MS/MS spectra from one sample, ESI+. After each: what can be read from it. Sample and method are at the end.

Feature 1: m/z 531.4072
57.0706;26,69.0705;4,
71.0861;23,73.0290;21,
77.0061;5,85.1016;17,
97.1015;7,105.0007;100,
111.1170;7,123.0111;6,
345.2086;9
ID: Level 3: C30H58O5S | [M+H]+ | C(CC(=O)OCCCCCCCCCCCC)SCCC(=O)OCCCCCCC(O)CCCCC or isomer Chain isomers are possible. (Carboxylic acids and derivatives). RT 799 s.
Fragment ions: 123.0111: C3H7O3S+; 111.1170: C8H15+; 105.0007: C3H5O2S+; 97.1015: C7H13+; 85.1016: C6H13+; 77.0061: C2H5OS+; 73.0290: C3H5O2+; 71.0861: C5H11+

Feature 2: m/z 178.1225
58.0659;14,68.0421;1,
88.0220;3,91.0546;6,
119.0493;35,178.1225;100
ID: Ion formula C11H16NO+; adduct and structure open. Likely class: Benzene and substituted derivatives. (p = 1.00). RT 843 s.
Fragment ions: 178.1225: precursor; 119.0493: C8H7O+ (loss of C3H9N); 91.0546: C7H7+ (loss of C4H9NO); 58.0659: C3H8N+ (loss of C8H8O)
Chance of each structure for C11H16NO [M]+: 0.34 (3-formylphenyl)methyl-trimethylazanium, C[N+](C)(C)Cc1cccc(C=O)c1; 0.27 (2-formylphenyl)methyl-trimethylazanium, C[N+](C)(C)Cc1ccccc1C=O; 0.16 trimethyl(phenacyl)azanium, C[N+](C)(C)CC(=O)c1ccccc1; 0.04 (4-formylphenyl)methyl-trimethylazanium, C[N+](C)(C)Cc1ccc(C=O)cc1; 0.19 something else

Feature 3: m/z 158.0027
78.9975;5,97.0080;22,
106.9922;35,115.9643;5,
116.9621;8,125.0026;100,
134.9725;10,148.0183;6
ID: No annotation. RT 851 s.

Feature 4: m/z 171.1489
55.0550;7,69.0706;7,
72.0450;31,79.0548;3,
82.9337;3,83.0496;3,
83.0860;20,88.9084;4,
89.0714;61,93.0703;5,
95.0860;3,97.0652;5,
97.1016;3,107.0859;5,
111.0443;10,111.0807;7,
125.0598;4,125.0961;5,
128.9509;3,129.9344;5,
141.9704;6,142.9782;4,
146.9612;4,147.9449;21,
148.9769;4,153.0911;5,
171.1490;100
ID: Likely formula C9H18N2O ([M+H]+, ion C9H19N2O+). (p = 0.97). RT 923 s.
Fragment ions: 171.1490: precursor; 125.0961: C8H13O+ (loss of CH6N2); 111.0807: C7H11O+ (loss of C2H8N2); 107.0859: C8H11+ (loss of CH8N2O); 97.1016: C7H13+ (loss of C2H6N2O); 97.0652: C6H9O+ (loss of C3H10N2); 95.0860: C7H11+ (loss of C2H8N2O); 93.0703: C7H9+ (loss of C2H10N2O); 89.0714: C3H9N2O+ (loss of C6H10); 83.0860: C6H11+ (loss of C3H8N2O); 83.0496: C5H7O+ (loss of C4H12N2); 79.0548: C6H7+ (loss of C3H12N2O); 72.0450: C3H6NO+ (loss of C6H13N); 69.0706: C5H9+ (loss of C4H10N2O); 55.0550: C4H7+ (loss of C5H12N2O)

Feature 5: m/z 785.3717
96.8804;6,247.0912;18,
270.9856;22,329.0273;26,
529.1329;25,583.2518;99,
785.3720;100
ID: Unassigned. RT 831 s.

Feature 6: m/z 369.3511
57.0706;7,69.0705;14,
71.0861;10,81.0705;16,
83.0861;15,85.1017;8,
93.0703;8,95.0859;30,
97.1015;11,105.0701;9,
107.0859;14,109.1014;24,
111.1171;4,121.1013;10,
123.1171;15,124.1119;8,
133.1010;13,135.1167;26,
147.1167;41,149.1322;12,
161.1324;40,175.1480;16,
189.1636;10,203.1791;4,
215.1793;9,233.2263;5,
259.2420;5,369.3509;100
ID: Ion formula C27H45+; adduct and structure open. Likely class: Steroids and steroid derivatives. (p = 1.00). RT 731 s.
Fragment ions: 369.3509: precursor; 259.2420: C19H31+ (loss of C8H14); 233.2263: C17H29+ (loss of C10H16); 215.1793: C16H23+ (loss of C11H22); 203.1791: C15H23+ (loss of C12H22); 189.1636: C14H21+ (loss of C13H24); 175.1480: C13H19+ (loss of C14H26); 161.1324: C12H17+; 149.1322: C11H17+; 147.1167: C11H15+; 135.1167: C10H15+; 133.1010: C10H13+; 123.1171: C9H15+; 121.1013: C9H13+; 111.1171: C8H15+; 109.1014: C8H13+; 107.0859: C8H11+; 105.0701: C8H9+; 97.1015: C7H13+; 95.0859: C7H11+; 93.0703: C7H9+; 85.1017: C6H13+; 83.0861: C6H11+; 81.0705: C6H9+; 71.0861: C5H11+; 69.0705: C5H9+; 57.0706: C4H9+

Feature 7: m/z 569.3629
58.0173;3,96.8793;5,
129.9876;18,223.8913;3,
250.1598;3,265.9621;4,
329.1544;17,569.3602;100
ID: Unassigned. RT 799 s.

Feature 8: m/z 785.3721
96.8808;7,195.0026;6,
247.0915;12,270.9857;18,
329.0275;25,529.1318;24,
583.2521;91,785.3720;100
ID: Unknown. RT 844 s.

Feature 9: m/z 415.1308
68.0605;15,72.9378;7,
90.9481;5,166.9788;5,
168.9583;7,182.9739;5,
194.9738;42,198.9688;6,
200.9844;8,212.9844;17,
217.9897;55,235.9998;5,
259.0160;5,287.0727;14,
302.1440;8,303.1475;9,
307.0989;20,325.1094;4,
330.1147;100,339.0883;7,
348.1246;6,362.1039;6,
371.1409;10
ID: Not annotated. RT 698 s.

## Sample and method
Source given for the study: environmental samples
Instrument: QExactive+
Treatment: DOM plus medium algal extract (15 ug)
Material: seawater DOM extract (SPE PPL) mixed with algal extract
Dataset: DOM LCMS Interlab Ring Trial - Lab 9
MassIVE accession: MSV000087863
